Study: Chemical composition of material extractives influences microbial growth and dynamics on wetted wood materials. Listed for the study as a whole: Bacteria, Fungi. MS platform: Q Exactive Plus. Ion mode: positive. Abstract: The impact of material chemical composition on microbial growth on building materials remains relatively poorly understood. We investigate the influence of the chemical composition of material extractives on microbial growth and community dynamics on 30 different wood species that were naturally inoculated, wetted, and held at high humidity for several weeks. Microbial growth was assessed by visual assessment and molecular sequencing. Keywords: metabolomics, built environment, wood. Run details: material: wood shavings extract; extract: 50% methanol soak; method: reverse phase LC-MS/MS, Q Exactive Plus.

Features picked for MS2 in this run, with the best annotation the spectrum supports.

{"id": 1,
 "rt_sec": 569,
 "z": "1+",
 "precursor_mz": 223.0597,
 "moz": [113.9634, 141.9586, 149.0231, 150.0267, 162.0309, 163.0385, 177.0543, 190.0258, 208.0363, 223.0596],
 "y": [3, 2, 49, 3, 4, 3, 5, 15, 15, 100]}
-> C11H11O5+; most likely C11H10O5 as [M+H]+. No structure assigned.
Structure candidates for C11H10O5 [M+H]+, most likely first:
- ethyl 2-(1,3-benzodioxol-5-yl)-2-oxoacetate, CCOC(=O)C(=O)c1ccc2c(c1)OCO2 (0.05)
- 2-(2-oxopropoxycarbonyl)benzoic acid, CC(=O)COC(=O)c1ccccc1C(=O)O (0.04)
- 2-(oxiran-2-ylmethoxycarbonyl)benzoic acid, O=C(O)c1ccccc1C(=O)OCC1CO1 (0.03)
- none of these (0.88)
Annotated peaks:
- 149.0231: C8H5O3+ (C3H6O2 lost)
- 163.0385: C9H7O3+ (C2H4O2 lost)
- 177.0543: C10H9O3+ (CH2O2 lost)
- 223.0596: C11H11O5+ precursor

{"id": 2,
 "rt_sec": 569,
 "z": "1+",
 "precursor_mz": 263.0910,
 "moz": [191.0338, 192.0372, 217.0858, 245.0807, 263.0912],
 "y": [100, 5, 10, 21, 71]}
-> C14H15O5+; most likely C14H14O5 as [M+H]+. No structure assigned.
Structure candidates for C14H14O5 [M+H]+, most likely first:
- Khellactone, CC1(C)Oc2ccc3ccc(=O)oc3c2C(O)C1O (0.26)
- Rutaretin, CC(C)(O)C1Cc2cc3ccc(=O)oc3c(O)c2O1 (0.11)
- CC1(C)Oc2ccc3c(=O)ccoc3c2C(O)C1O (0.09)
- Smyrindiol, CC(C)(O)C1Oc2cc3oc(=O)ccc3cc2C1O (0.05)
- CC1(C)Oc2cc3oc(=O)ccc3cc2C(O)C1O (0.03)
- none of these (0.46)
Annotated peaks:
- 191.0338: C10H7O4+ (C4H8O lost)
- 217.0858: C13H13O3+ (CH2O2 lost)
- 245.0807: C14H13O4+ (H2O lost)
- 263.0912: C14H15O5+ precursor

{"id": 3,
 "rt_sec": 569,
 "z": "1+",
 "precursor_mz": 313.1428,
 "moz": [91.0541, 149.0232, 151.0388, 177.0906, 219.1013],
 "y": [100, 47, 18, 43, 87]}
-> Benzyl butyl phthalate, CCCCOC(=O)c1ccccc1C(=O)OCc1ccccc1 or a close isomer (C19H20O4, [M+H]+). Class: Benzene and substituted derivatives.
Structure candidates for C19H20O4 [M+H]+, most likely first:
- Benzyl butyl phthalate, CCCCOC(=O)c1ccccc1C(=O)OCc1ccccc1 (0.91)
- none of these (0.09)
Annotated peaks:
- 91.0541: C7H7+
- 149.0232: C8H5O3+ (C11H16O lost)
- 151.0388: C8H7O3+ (C11H14O lost)
- 177.0906: C11H13O2+ (C8H8O2 lost)
- 219.1013: C13H15O3+ (C6H6O lost)

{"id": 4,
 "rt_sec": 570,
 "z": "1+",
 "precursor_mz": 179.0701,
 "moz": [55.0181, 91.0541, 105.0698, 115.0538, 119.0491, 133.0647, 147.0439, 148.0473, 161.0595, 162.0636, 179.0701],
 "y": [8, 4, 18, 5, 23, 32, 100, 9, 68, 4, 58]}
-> Putatively Coniferyl aldehyde (C10H10O3, [M+H]+): COc1cc(C=CC=O)ccc1O. Belongs to Benzenoids > Phenols.
Annotated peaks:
- 55.0181: C3H3O+ (C7H8O2 lost)
- 91.0541: C7H7+ benzyl/tropylium
- 105.0698: C8H9+ (C2H2O3 lost)
- 115.0538: C9H7+ (CH2O2 + H2O lost)
- 119.0491: C8H7O+ (C2H4O2 lost)
- 133.0647: C9H9O+ (CH2O2 lost)
- 147.0439: C9H7O2+ coumaroyl acylium
- 161.0595: C10H9O2+ (H2O lost)
- 179.0701: C10H11O3+ precursor

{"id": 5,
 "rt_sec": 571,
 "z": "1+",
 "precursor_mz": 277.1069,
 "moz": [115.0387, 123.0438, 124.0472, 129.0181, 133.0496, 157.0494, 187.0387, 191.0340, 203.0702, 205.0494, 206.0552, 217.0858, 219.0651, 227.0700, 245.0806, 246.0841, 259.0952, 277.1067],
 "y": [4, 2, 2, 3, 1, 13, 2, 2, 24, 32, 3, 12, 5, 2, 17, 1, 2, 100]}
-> The ion is C15H17O5+. Class: Coumarins and derivatives.
Annotated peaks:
- 115.0387: C5H7O3+ (C10H10O2 lost)
- 123.0438: C7H7O2+ (C8H10O3 lost)
- 129.0181: C5H5O4+ (C10H12O lost)
- 133.0496: C5H9O4+ (C10H8O lost)
- 157.0494: C7H9O4+ (C8H8O lost)
- 187.0387: C11H7O3+ (C4H10O2 lost)
- 191.0340: C10H7O4+ (C5H10O lost)
- 203.0702: C12H11O3+ (C3H6O2 lost)
- 205.0494: C11H9O4+ (C4H8O lost)
- 217.0858: C13H13O3+ (C2H4O2 lost)
- 219.0651: C12H11O4+ (C3H6O lost)
- 227.0700: C14H11O3+ (CH6O2 lost)
- 245.0806: C14H13O4+ (CH4O lost)
- 259.0952: C15H15O4+ (H2O lost)
- 277.1067: C15H17O5+ precursor

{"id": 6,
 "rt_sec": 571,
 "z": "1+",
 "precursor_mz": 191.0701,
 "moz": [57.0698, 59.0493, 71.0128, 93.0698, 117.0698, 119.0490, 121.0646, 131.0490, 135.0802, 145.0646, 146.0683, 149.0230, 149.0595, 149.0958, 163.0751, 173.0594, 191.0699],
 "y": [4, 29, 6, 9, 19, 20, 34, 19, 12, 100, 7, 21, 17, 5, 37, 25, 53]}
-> The ion is C11H11O3+.
Annotated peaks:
- 59.0493: C3H7O+ (C8H4O2 lost)
- 71.0128: C3H3O2+ (C8H8O lost)
- 93.0698: C7H9+ (C4H2O3 lost)
- 117.0698: C9H9+ (C2H2O3 lost)
- 119.0490: C8H7O+ (C3H4O2 lost)
- 121.0646: C8H9O+ (C3H2O2 lost)
- 131.0490: C9H7O+ (C2H4O2 lost)
- 135.0802: C9H11O+ (C2O2 lost)
- 145.0646: C10H9O+ (CH2O2 lost)
- 149.0230: C8H5O3+ (C3H6 lost)
- 149.0595: C9H9O2+ (C2H2O lost)
- 163.0751: C10H11O2+ (CO lost)
- 173.0594: C11H9O2+ (H2O lost)
- 191.0699: C11H11O3+ precursor

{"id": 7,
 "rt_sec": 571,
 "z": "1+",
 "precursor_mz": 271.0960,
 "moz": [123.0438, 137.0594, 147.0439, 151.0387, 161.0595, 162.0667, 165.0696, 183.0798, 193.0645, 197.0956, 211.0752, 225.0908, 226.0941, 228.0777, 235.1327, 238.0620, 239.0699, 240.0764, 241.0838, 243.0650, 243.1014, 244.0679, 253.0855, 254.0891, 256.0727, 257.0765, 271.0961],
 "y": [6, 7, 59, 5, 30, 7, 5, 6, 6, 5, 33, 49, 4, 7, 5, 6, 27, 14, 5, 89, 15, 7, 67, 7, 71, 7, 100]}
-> The ion is C16H15O4+.
Annotated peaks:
- 123.0438: C7H7O2+ (C9H8O2 lost)
- 137.0594: C8H9O2+ (C8H6O2 lost)
- 147.0439: C9H7O2+ (C7H8O2 lost)
- 151.0387: C8H7O3+ (C8H8O lost)
- 161.0595: C10H9O2+ (C6H6O2 lost)
- 165.0696: C13H9+ (C3H6O4 lost)
- 183.0798: C13H11O+ (C3H4O3 lost)
- 193.0645: C14H9O+ (C2H6O3 lost)
- 197.0956: C14H13O+ (C2H2O3 lost)
- 211.0752: C14H11O2+ (C2H4O2 lost)
- 225.0908: C15H13O2+ (CH2O2 lost)
- 239.0699: C15H11O3+ (CH4O lost)
- 241.0838: C15H13O3+ (CH2O lost)
- 243.0650: C14H11O4+ (C2H4 lost)
- 243.1014: C15H15O3+ (CO lost)
- 253.0855: C16H13O3+ (H2O lost)
- 271.0961: C16H15O4+ precursor

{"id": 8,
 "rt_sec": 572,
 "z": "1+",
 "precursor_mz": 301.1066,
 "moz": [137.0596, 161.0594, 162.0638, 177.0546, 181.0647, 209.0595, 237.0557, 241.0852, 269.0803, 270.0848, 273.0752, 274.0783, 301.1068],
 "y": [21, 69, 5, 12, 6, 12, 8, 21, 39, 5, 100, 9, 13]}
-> The ion is C17H17O5+.
Annotated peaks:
- 137.0596: C8H9O2+ (C9H8O3 lost)
- 161.0594: C10H9O2+ (C7H8O3 lost)
- 177.0546: C10H9O3+ (C7H8O2 lost)
- 181.0647: C13H9O+ (C4H8O4 lost)
- 209.0595: C14H9O2+ (C3H8O3 lost)
- 237.0557: C15H9O3+ (C2H8O2 lost)
- 241.0852: C15H13O3+ (C2H4O2 lost)
- 269.0803: C16H13O4+ (CH4O lost)
- 273.0752: C15H13O5+ (C2H4 lost)
- 301.1068: C17H17O5+ precursor

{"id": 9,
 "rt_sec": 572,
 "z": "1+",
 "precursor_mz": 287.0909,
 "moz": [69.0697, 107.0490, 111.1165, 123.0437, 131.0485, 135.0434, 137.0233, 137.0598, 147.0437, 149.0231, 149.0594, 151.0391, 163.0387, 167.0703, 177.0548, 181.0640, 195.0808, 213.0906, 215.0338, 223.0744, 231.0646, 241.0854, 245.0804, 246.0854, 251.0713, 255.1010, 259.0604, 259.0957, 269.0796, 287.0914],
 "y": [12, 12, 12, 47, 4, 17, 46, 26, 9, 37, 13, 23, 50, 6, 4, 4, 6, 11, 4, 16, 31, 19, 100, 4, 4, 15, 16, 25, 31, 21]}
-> C16H15O5+; most likely C16H14O5 as [M+H]+. No structure assigned.
Structure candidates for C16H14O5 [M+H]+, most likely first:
- Brazilin, Oc1ccc2c(c1)OCC1(O)Cc3cc(O)c(O)cc3C21 (0.16)
- 6alpha-Hydroxyisomedicarpin, COc1ccc2c(c1)OCC1(O)c3ccc(O)cc3OC21 (0.09)
- Vestitone, COc1ccc(C2COc3cc(O)ccc3C2=O)c(O)c1 (0.05)
- 6alpha-Hydroxymedicarpin, COc1ccc2c(c1)OC1c3ccc(O)cc3OCC21O (0.04)
- COc1ccc2c(c1)OC1c3ccc(O)c(O)c3OCC21 (0.04)
- none of these (0.62)
Annotated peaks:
- 69.0697: C5H9+
- 107.0490: C7H7O+ (C9H8O4 lost)
- 123.0437: C7H7O2+ (C9H8O3 lost)
- 131.0485: C9H7O+ (C7H8O4 lost)
- 135.0434: C8H7O2+ (C8H8O3 lost)
- 137.0233: C7H5O3+ (C9H10O2 lost)
- 137.0598: C8H9O2+ (C8H6O3 lost)
- 147.0437: C9H7O2+ (C7H8O3 lost)
- 149.0231: C8H5O3+ (C8H10O2 lost)
- 149.0594: C9H9O2+ (C7H6O3 lost)
- 151.0391: C8H7O3+ (C8H8O2 lost)
- 163.0387: C9H7O3+ (C7H8O2 lost)
- 167.0703: C9H11O3+ (C7H4O2 lost)
- 177.0548: C10H9O3+ (C6H6O2 lost)
- 181.0640: C13H9O+ (C3H6O4 lost)
- 195.0808: C14H11O+ (C2H4O4 lost)
- 213.0906: C14H13O2+ (C2H2O3 lost)
- 215.0338: C12H7O4+ (C4H8O lost)
- 223.0744: C15H11O2+ (CH2O2 + H2O lost)
- 231.0646: C13H11O4+ (C3H4O lost)
- 241.0854: C15H13O3+ (CH2O2 lost)
- 245.0804: C14H13O4+ (C2H2O lost)
- 251.0713: C16H11O3+ (2 H2O lost)
- 259.0604: C14H11O5+ (C2H4 lost)
- 259.0957: C15H15O4+ (CO lost)
- 269.0796: C16H13O4+ (H2O lost)
- 287.0914: C16H15O5+ precursor

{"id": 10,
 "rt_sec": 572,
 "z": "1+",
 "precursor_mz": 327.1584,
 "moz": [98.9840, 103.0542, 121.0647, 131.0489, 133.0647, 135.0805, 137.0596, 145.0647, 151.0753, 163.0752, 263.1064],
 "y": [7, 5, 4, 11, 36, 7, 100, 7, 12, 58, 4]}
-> The ion is C20H23O4+.
Structure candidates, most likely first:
- Secoisolariciresinol, COc1cc(CC(CO)C(CO)Cc2ccc(O)c(OC)c2)ccc1O as [M+H-2H2O]+ (0.30)
- COc1ccc2c(c1)CC(C1COc3ccc(OC)cc3C1)CO2 as [M+H]+ (0.03)
- none of these (0.67)
Annotated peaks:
- 103.0542: C8H7+
- 121.0647: C8H9O+
- 131.0489: C9H7O+ (C11H16O3 lost)
- 133.0647: C9H9O+ (C11H14O3 lost)
- 135.0805: C9H11O+ (C11H12O3 lost)
- 137.0596: C8H9O2+ (C12H14O2 lost)
- 145.0647: C10H9O+ (C10H14O3 lost)
- 151.0753: C9H11O2+ (C11H12O2 lost)
- 163.0752: C10H11O2+ (C10H12O2 lost)
- 263.1064: C18H15O2+ (C2H8O2 lost)

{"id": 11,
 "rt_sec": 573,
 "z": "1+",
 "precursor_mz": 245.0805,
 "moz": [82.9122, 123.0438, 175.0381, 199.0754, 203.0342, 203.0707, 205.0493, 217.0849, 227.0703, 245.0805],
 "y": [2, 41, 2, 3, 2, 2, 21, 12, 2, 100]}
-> The ion is C14H13O4+.
Annotated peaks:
- 123.0438: C7H7O2+ (C7H6O2 lost)
- 175.0381: C10H7O3+ (C4H6O lost)
- 199.0754: C13H11O2+ (CH2O2 lost)
- 203.0342: C11H7O4+ (C3H6 lost)
- 203.0707: C12H11O3+ (C2H2O lost)
- 205.0493: C11H9O4+ (C3H4 lost)
- 217.0849: C13H13O3+ (CO lost)
- 227.0703: C14H11O3+ (H2O lost)
- 245.0805: C14H13O4+ precursor

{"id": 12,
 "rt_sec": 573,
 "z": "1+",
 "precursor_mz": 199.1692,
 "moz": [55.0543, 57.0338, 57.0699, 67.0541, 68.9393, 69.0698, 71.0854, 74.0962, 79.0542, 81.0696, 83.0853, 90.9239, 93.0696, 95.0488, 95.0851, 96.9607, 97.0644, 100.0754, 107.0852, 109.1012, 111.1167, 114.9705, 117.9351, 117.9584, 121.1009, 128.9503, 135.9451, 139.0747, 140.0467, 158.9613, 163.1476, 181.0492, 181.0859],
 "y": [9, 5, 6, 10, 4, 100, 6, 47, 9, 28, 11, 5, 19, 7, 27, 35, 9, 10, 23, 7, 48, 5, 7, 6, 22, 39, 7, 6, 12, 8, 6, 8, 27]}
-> The ion is C12H23O2+.
Annotated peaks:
- 55.0543: C4H7+ (C8H16O2 lost)
- 57.0338: C3H5O+ (C9H18O lost)
- 57.0699: C4H9+ (C8H14O2 lost)
- 67.0541: C5H7+ (C7H16O2 lost)
- 69.0698: C5H9+ (C7H14O2 lost)
- 71.0854: C5H11+ (C7H12O2 lost)
- 79.0542: C6H7+ (C6H16O2 lost)
- 81.0696: C6H9+ (C6H14O2 lost)
- 83.0853: C6H11+ (C6H12O2 lost)
- 93.0696: C7H9+ (C5H14O2 lost)
- 95.0488: C6H7O+ (C6H16O lost)
- 95.0851: C7H11+ (C5H12O2 lost)
- 97.0644: C6H9O+ (C6H14O lost)
- 107.0852: C8H11+ (C4H12O2 lost)
- 109.1012: C8H13+ (C4H10O2 lost)
- 111.1167: C8H15+ (C4H8O2 lost)
- 121.1009: C9H13+ (C3H10O2 lost)
- 163.1476: C12H19+ (2 H2O lost)

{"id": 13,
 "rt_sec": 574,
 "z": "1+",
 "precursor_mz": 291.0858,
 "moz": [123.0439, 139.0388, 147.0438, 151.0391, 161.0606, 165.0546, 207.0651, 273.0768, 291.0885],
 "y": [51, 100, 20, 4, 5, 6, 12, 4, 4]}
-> [M+H]+, C15H14O6, Oc1cc(O)c2c(c1)OC(c1ccc(O)c(O)c1)C(O)C2, epicatechin [level 2] Could also be 3`,4,4`,5,7-Pentahydroxyflavan (Oc1cc(O)c2c(c1)OC(c1ccc(O)c(O)c1)CC2O). Class: Flavonoids.
Annotated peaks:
- 123.0439: C7H7O2+ (C8H8O4 lost)
- 139.0388: C7H7O3+ (C8H8O3 lost)
- 147.0438: C9H7O2+ (C6H8O4 lost)
- 151.0391: C8H7O3+ (C7H8O3 lost)
- 161.0606: C10H9O2+ (C5H6O4 lost)
- 165.0546: C9H9O3+ (C6H6O3 lost)
- 207.0651: C11H11O4+ (C4H4O2 lost)
- 291.0885: C15H15O6+ precursor

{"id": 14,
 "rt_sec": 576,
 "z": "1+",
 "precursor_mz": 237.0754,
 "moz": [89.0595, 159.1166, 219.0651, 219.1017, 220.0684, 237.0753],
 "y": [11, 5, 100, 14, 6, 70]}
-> C12H13O5+; most likely C12H12O5 as [M+H]+. No structure assigned.
Annotated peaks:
- 89.0595: C4H9O2+ (C8H4O3 lost)
- 219.0651: C12H11O4+ (H2O lost)
- 237.0753: C12H13O5+ precursor

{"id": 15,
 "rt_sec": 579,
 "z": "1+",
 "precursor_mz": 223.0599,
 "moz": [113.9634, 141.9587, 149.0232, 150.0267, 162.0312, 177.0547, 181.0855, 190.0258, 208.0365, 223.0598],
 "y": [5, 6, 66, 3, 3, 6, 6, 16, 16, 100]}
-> C11H11O5+; most likely C11H10O5 as [M+H]+. No structure assigned.
Annotated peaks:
- 149.0232: C8H5O3+ (C3H6O2 lost)
- 177.0547: C10H9O3+ (CH2O2 lost)
- 223.0598: C11H11O5+ precursor

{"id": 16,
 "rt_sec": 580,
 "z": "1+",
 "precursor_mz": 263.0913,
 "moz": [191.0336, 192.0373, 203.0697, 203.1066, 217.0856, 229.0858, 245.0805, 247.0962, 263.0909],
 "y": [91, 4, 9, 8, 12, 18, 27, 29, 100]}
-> C14H15O5+; most likely C14H14O5 as [M+H]+. No structure assigned.
Structure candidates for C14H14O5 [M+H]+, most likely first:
- Khellactone, CC1(C)Oc2ccc3ccc(=O)oc3c2C(O)C1O (0.25)
- CC1(C)Oc2cc3oc(=O)ccc3cc2C(O)C1O (0.12)
- Rutaretin, CC(C)(O)C1Cc2cc3ccc(=O)oc3c(O)c2O1 (0.09)
- Smyrindiol, CC(C)(O)C1Oc2cc3oc(=O)ccc3cc2C1O (0.06)
- CC1(C)Oc2ccc3c(=O)ccoc3c2C(O)C1O (0.04)
- none of these (0.44)
Annotated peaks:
- 191.0336: C10H7O4+ (C4H8O lost)
- 203.0697: C12H11O3+ (C2H4O2 lost)
- 217.0856: C13H13O3+ (CH2O2 lost)
- 245.0805: C14H13O4+ (H2O lost)
- 263.0909: C14H15O5+ precursor

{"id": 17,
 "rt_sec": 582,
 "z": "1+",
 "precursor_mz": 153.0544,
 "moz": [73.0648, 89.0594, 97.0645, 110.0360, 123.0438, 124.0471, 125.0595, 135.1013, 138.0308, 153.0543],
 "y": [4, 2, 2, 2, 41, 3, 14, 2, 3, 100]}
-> The ion is C8H9O3+.
Annotated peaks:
- 97.0645: C6H9O+ (C2O2 lost)
- 123.0438: C7H7O2+ (CH2O lost)
- 125.0595: C7H9O2+ (CO lost)
- 153.0543: C8H9O3+ precursor

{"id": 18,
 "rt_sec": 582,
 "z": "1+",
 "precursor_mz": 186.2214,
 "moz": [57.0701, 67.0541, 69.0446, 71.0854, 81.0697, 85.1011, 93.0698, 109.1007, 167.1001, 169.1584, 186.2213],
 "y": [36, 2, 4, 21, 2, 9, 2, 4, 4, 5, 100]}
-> The ion is C12H28N+. Class: Organonitrogen compounds.
Annotated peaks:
- 57.0701: C4H9+ (C8H19N lost)
- 71.0854: C5H11+ (C7H17N lost)
- 85.1011: C6H13+ (C6H15N lost)
- 186.2213: C12H28N+ precursor
